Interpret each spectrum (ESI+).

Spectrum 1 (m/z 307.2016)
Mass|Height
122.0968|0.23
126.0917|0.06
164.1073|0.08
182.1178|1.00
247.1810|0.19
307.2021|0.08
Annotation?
Tentative composition C17H27N2O3+. Elutes at 4.1 min.
Annotated peaks: m/z 122.0968 C8H12N+ | m/z 126.0917 C7H12NO+ | m/z 164.1073 C10H14NO+ | m/z 182.1178 C10H16NO2+ | m/z 247.1810 C15H23N2O+ (C2H4O2 lost) | m/z 307.2021 C17H27N2O3+ precursor

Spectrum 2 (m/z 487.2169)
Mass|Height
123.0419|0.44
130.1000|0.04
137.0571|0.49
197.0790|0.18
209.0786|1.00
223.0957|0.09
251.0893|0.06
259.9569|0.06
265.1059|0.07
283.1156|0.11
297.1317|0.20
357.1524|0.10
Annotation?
Unknown. Elutes at 4.3 min.

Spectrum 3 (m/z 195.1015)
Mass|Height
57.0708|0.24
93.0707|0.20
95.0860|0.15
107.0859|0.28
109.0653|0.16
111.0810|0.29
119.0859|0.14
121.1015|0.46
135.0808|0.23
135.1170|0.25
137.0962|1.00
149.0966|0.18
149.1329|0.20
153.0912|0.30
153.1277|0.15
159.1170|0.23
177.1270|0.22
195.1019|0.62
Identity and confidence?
Ion formula C11H15O3+; adduct and structure open. Elutes at 4.6 min.
Annotated peaks: m/z 57.0708 C4H9+ | m/z 93.0707 C7H9+ | m/z 95.0860 C7H11+ | m/z 107.0859 C8H11+ (C3H4O3 lost) | m/z 109.0653 C7H9O+ (C4H6O2 lost) | m/z 111.0810 C7H11O+ (C4H4O2 lost) | m/z 119.0859 C9H11+ (C2H4O3 lost) | m/z 121.1015 C9H13+ (C2H2O3 lost) | m/z 135.0808 C9H11O+ (C2H4O2 lost) | m/z 137.0962 C9H13O+ (C2H2O2 lost) | m/z 149.0966 C10H13O+ (CH2O2 lost) | m/z 153.0912 C9H13O2+ (C2H2O lost) | m/z 195.1019 C11H15O3+ precursor

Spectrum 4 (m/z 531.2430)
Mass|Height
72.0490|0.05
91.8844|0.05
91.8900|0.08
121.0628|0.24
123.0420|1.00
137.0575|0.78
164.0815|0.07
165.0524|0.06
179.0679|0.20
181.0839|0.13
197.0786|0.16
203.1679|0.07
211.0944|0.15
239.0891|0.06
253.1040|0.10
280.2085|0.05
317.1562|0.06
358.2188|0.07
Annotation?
Not annotated. Elutes at 5.4 min.

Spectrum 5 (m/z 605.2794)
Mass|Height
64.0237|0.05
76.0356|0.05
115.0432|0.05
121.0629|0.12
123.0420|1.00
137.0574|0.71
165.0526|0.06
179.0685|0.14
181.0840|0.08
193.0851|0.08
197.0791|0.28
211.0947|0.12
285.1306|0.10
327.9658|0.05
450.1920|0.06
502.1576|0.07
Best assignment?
No confident match or formula. Elutes at 5.4 min.

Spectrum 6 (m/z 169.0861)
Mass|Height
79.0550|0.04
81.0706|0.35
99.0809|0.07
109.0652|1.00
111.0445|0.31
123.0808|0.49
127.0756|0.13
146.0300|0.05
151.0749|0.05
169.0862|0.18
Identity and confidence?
Level 3: related to the [M+H-H2O]+ ion of 3-hydroxy-4,6-nonadienoic acid, CCC=CC=CC(O)CC(=O)O, with +O (+15.9949 Da). That gives C9H13O3+. Treat the relationship as a lead only. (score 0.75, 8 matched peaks). Elutes at 5.8 min.
Annotated peaks: m/z 79.0550 C6H7+ (C3H6O3 lost) | m/z 81.0706 C6H9+ (C3H4O3 lost) | m/z 109.0652 C7H9O+ (C2H4O2 lost) | m/z 111.0445 C6H7O2+ (C3H6O lost) | m/z 127.0756 C7H11O2+ (C2H2O lost) | m/z 151.0749 C9H11O2+ (H2O lost) | m/z 169.0862 C9H13O3+ precursor

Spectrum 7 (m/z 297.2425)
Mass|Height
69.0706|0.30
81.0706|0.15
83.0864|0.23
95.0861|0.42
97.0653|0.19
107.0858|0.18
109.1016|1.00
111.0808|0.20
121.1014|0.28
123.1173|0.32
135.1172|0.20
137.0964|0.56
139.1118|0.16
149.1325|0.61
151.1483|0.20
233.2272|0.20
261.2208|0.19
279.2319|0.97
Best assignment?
Ion formula C18H33O3+; adduct and structure open. Elutes at 6.2 min.
Annotated peaks: m/z 69.0706 C5H9+ | m/z 81.0706 C6H9+ | m/z 83.0864 C6H11+ | m/z 95.0861 C7H11+ | m/z 97.0653 C6H9O+ | m/z 107.0858 C8H11+ | m/z 109.1016 C8H13+ | m/z 111.0808 C7H11O+ | m/z 121.1014 C9H13+ | m/z 123.1173 C9H15+ | m/z 135.1172 C10H15+ | m/z 137.0964 C9H13O+ | m/z 139.1118 C9H15O+ | m/z 149.1325 C11H17+ | m/z 151.1483 C11H19+ | m/z 233.2272 C17H29+ (CH2O2 + H2O lost) | m/z 279.2319 C18H31O2+ (H2O lost)

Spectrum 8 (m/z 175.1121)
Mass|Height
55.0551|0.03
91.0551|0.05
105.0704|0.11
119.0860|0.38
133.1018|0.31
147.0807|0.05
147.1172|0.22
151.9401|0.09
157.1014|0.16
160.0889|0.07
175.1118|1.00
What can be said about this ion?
Ion formula C12H15O+; adduct and structure open. Elutes at 6.4 min.
Annotated peaks: m/z 55.0551 C4H7+ | m/z 91.0551 C7H7+ (C5H8O lost) | m/z 105.0704 C8H9+ (C4H6O lost) | m/z 119.0860 C9H11+ (C3H4O lost) | m/z 133.1018 C10H13+ (C2H2O lost) | m/z 147.0807 C10H11O+ (C2H4 lost) | m/z 147.1172 C11H15+ (CO lost) | m/z 157.1014 C12H13+ (H2O lost) | m/z 160.0889 C11H12O+• | m/z 175.1118 C12H15O+ precursor

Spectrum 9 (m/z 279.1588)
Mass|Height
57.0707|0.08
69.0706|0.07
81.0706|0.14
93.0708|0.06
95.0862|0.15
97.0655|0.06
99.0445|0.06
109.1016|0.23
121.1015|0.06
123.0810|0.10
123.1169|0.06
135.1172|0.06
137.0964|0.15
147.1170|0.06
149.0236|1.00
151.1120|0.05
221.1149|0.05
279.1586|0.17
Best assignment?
Tentative composition C16H23O4+. Elutes at 6.7 min.
Annotated peaks: m/z 57.0707 C4H9+ | m/z 69.0706 C5H9+ | m/z 81.0706 C6H9+ | m/z 93.0708 C7H9+ | m/z 95.0862 C7H11+ | m/z 97.0655 C6H9O+ | m/z 99.0445 C5H7O2+ | m/z 109.1016 C8H13+ | m/z 121.1015 C9H13+ | m/z 123.1169 C9H15+ | m/z 135.1172 C10H15+ | m/z 137.0964 C9H13O+ | m/z 147.1170 C11H15+ | m/z 149.0236 C8H5O3+ | m/z 151.1120 C10H15O+ | m/z 279.1586 C16H23O4+ precursor
Possible structures for C16H22O4 [M+H]+ (probability): Dibutyl phthalate, CCCCOC(=O)c1ccccc1C(=O)OCCCC, p=0.10 | Butyl isobutyl phthalate, CCCCOC(=O)c1ccccc1C(=O)OCC(C)C, p=0.05 | not listed, p=0.85

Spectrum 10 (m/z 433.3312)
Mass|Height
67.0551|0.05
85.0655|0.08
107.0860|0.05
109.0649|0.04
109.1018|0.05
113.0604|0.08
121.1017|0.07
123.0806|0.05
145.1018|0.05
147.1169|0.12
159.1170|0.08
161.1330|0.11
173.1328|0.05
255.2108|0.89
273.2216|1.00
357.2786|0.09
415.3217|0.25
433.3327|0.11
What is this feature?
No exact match. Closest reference: Tigogenin, CC1CCC2(OC1)OC1CC3C4CCC5CC(O)CCC5(C)C4CCC3(C)C1C2C ([M+H]+ 417.3363), shifted by +15.9949 (+O). Formula C27H44O4, [M+H]+. The scaffold is a hypothesis. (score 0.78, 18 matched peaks). Elutes at 6.8 min.
Annotated peaks: m/z 67.0551 C5H7+ | m/z 85.0655 C5H9O+ | m/z 107.0860 C8H11+ | m/z 109.0649 C7H9O+ | m/z 109.1018 C8H13+ | m/z 121.1017 C9H13+ | m/z 145.1018 C11H13+ | m/z 147.1169 C11H15+ | m/z 159.1170 C12H15+ | m/z 161.1330 C12H17+ | m/z 173.1328 C13H17+ | m/z 255.2108 C19H27+ | m/z 273.2216 C19H29O+ | m/z 433.3327 C27H45O4+ precursor

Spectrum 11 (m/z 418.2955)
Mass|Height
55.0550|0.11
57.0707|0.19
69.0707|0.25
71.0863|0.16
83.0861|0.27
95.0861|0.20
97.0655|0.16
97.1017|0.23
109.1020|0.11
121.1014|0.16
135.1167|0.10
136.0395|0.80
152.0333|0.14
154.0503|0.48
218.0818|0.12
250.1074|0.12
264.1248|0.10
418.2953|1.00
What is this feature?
Ion C25H40NO4+, likely [M+H]+ of C25H39NO4; structure open. Elutes at 6.9 min.
Annotated peaks: m/z 55.0550 C4H7+ | m/z 57.0707 C4H9+ | m/z 69.0707 C5H9+ | m/z 71.0863 C5H11+ | m/z 83.0861 C6H11+ | m/z 95.0861 C7H11+ | m/z 97.0655 C6H9O+ | m/z 97.1017 C7H13+ | m/z 109.1020 C8H13+ | m/z 121.1014 C9H13+ | m/z 135.1167 C10H15+ | m/z 136.0395 C7H6NO2+ | m/z 154.0503 C7H8NO3+ | m/z 218.0818 C12H12NO3+ | m/z 250.1074 C13H16NO4+ | m/z 418.2953 C25H40NO4+ precursor

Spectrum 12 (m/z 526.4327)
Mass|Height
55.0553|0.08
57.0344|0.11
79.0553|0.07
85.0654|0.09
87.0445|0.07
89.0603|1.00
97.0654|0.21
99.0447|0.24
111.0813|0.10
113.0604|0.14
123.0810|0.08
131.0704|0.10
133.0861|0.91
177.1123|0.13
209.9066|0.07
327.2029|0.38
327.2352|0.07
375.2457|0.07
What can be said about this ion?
Ion C27H60NO8+, likely [M+NH4]+ of C27H56O8; structure open. Likely class: Organooxygen compounds. Elutes at 7.3 min.
Annotated peaks: m/z 55.0553 C4H7+ | m/z 57.0344 C3H5O+ | m/z 79.0553 C6H7+ | m/z 85.0654 C5H9O+ | m/z 87.0445 C4H7O2+ | m/z 97.0654 C6H9O+ | m/z 99.0447 C5H7O2+ | m/z 111.0813 C7H11O+ | m/z 113.0604 C6H9O2+ | m/z 131.0704 C6H11O3+ | m/z 327.2029 C14H31O8+
Possible structures for C27H56O8 [M+NH4]+ (probability): CCCCCCCCCCCCCOCCOCCOCCOCCOCCOCCOCCO, p=0.19 | CCCCCCCCCCCC(C)OCCOCCOCCOCCOCCOCCOCCO (in silico), p=0.10 | not listed, p=0.71

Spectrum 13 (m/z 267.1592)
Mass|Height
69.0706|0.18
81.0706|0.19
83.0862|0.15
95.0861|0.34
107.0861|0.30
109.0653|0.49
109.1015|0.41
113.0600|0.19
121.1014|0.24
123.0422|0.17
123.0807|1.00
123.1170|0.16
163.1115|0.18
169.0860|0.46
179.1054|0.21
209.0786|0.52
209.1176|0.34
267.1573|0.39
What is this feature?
Ion formula C15H23O4+; adduct and structure open. Elutes at 7.6 min.
Annotated peaks: m/z 69.0706 C5H9+ | m/z 81.0706 C6H9+ | m/z 83.0862 C6H11+ | m/z 95.0861 C7H11+ | m/z 107.0861 C8H11+ | m/z 109.0653 C7H9O+ | m/z 109.1015 C8H13+ | m/z 113.0600 C6H9O2+ | m/z 121.1014 C9H13+ | m/z 123.1170 C9H15+ | m/z 163.1115 C11H15O+ | m/z 169.0860 C9H13O3+ (C6H10O lost) | m/z 209.1176 C12H17O3+ (C3H6O lost) | m/z 267.1573 C15H23O4+ precursor

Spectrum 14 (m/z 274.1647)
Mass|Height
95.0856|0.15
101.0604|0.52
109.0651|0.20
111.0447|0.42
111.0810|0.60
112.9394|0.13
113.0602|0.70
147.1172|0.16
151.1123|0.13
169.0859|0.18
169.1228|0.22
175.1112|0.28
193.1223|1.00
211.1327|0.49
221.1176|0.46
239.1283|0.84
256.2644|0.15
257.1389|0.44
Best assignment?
Ion formula C13H24NO5+; adduct and structure open. Elutes at 7.6 min.
Annotated peaks: m/z 95.0856 C7H11+ | m/z 101.0604 C5H9O2+ | m/z 109.0651 C7H9O+ | m/z 111.0447 C6H7O2+ | m/z 111.0810 C7H11O+ | m/z 113.0602 C6H9O2+ | m/z 147.1172 C11H15+ | m/z 151.1123 C10H15O+ | m/z 169.0859 C9H13O3+ | m/z 169.1228 C10H17O2+ | m/z 175.1112 C12H15O+ (CH9NO4 lost) | m/z 193.1223 C12H17O2+ (CH7NO3 lost) | m/z 211.1327 C12H19O3+ (CH5NO2 lost) | m/z 221.1176 C13H17O3+ (2 H2O + NH3 lost) | m/z 239.1283 C13H19O4+ (H2O + NH3 lost) | m/z 257.1389 C13H21O5+ (NH3 lost)

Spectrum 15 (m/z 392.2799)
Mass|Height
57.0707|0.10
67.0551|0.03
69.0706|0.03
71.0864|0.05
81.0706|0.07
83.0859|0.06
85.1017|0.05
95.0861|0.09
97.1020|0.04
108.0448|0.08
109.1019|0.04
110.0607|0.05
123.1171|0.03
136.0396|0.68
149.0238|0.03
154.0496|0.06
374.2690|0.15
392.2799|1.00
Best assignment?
Ion formula C23H38NO4+; adduct and structure open. Likely class: Benzene and substituted derivatives. Elutes at 7.9 min.
Annotated peaks: m/z 57.0707 C4H9+ | m/z 67.0551 C5H7+ | m/z 69.0706 C5H9+ | m/z 71.0864 C5H11+ | m/z 81.0706 C6H9+ | m/z 83.0859 C6H11+ | m/z 85.1017 C6H13+ | m/z 95.0861 C7H11+ | m/z 97.1020 C7H13+ | m/z 108.0448 C6H6NO+ | m/z 109.1019 C8H13+ | m/z 110.0607 C6H8NO+ | m/z 123.1171 C9H15+ | m/z 136.0396 C7H6NO2+ | m/z 149.0238 C8H5O3+ | m/z 154.0496 C7H8NO3+ | m/z 374.2690 C23H36NO3+ (H2O lost) | m/z 392.2799 C23H38NO4+ precursor

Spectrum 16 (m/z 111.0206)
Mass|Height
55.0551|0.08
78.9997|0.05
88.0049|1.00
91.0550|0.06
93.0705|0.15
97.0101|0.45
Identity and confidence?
No annotation. Elutes at 8.2 min.

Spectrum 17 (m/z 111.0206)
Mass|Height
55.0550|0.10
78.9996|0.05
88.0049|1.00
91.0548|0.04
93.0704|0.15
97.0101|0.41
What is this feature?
Unassigned. Elutes at 8.5 min.

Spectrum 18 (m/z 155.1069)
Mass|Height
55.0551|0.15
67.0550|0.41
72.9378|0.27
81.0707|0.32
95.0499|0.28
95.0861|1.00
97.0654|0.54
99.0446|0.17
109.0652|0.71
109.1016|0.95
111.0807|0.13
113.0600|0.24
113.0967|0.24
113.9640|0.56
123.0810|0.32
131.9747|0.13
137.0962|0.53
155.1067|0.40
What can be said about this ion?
Ion C9H15O2+, likely [M+H]+ of C9H14O2; structure open. Elutes at 8.8 min.
Annotated peaks: m/z 55.0551 C4H7+ | m/z 67.0550 C5H7+ (C4H8O2 lost) | m/z 81.0707 C6H9+ (C3H6O2 lost) | m/z 95.0499 C6H7O+ (C3H8O lost) | m/z 95.0861 C7H11+ (C2H4O2 lost) | m/z 97.0654 C6H9O+ (C3H6O lost) | m/z 99.0446 C5H7O2+ (C4H8 lost) | m/z 109.0652 C7H9O+ (C2H6O lost) | m/z 109.1016 C8H13+ (CH2O2 lost) | m/z 111.0807 C7H11O+ (C2H4O lost) | m/z 113.0600 C6H9O2+ (C3H6 lost) | m/z 113.0967 C7H13O+ (C2H2O lost) | m/z 137.0962 C9H13O+ (H2O lost) | m/z 155.1067 C9H15O2+ precursor
Possible structures for C9H14O2 [M+H]+ (probability): hepta-1,3-dienyl acetate, CCCC=CC=COC(C)=O, p=0.07 | prop-2-enyl hex-3-enoate, C=CCOC(=O)CC=CCC, p=0.04 | not listed, p=0.89

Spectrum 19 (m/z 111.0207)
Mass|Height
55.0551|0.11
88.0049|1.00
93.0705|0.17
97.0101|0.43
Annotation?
Unknown. Elutes at 8.8 min.

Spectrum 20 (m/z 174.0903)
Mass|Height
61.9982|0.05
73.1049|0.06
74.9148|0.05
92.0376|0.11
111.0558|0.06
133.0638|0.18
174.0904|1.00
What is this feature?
Unknown. Elutes at 11.1 min.

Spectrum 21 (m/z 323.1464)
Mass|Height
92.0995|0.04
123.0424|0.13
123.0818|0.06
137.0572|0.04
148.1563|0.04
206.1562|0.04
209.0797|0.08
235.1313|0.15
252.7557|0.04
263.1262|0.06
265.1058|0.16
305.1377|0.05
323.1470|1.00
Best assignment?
Ion C15H24NaO6+, likely [M+Na]+ of C15H24O6; structure open. Elutes at 12.0 min.
Annotated peaks: m/z 123.0424 C5H8NaO2+ | m/z 137.0572 C6H10NaO2+ | m/z 209.0797 C9H14NaO4+ | m/z 235.1313 C12H20NaO3+ (C3H4O3 lost) | m/z 263.1262 C13H20NaO4+ (C2H4O2 lost) | m/z 265.1058 C12H18NaO5+ (C3H6O lost) | m/z 305.1377 C15H22NaO5+ (H2O lost) | m/z 323.1470 C15H24NaO6+ precursor
Possible structures for C15H24O6 [M+Na]+ (probability): C=CCOC1C(C2COC(C)(C)O2)OC2OC(C)(C)OC21, p=0.06 | C=CCC1(O)C(C2COC(C)(C)O2)OC2OC(C)(C)OC21, p=0.06 | C=CC1(O)C2OC(C)(C)OC2OC1(C)C1COC(C)(C)O1, p=0.03 | not listed, p=0.85

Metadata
Sample origin: Homo sapiens
Acquired on: Q Exactive
Preparation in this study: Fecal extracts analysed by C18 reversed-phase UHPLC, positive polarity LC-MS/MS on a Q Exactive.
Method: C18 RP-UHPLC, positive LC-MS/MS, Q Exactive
Time: day 03
Material: feces
Data set: SEED - Hyperbaric Follow-Up Nov 2020
Accession: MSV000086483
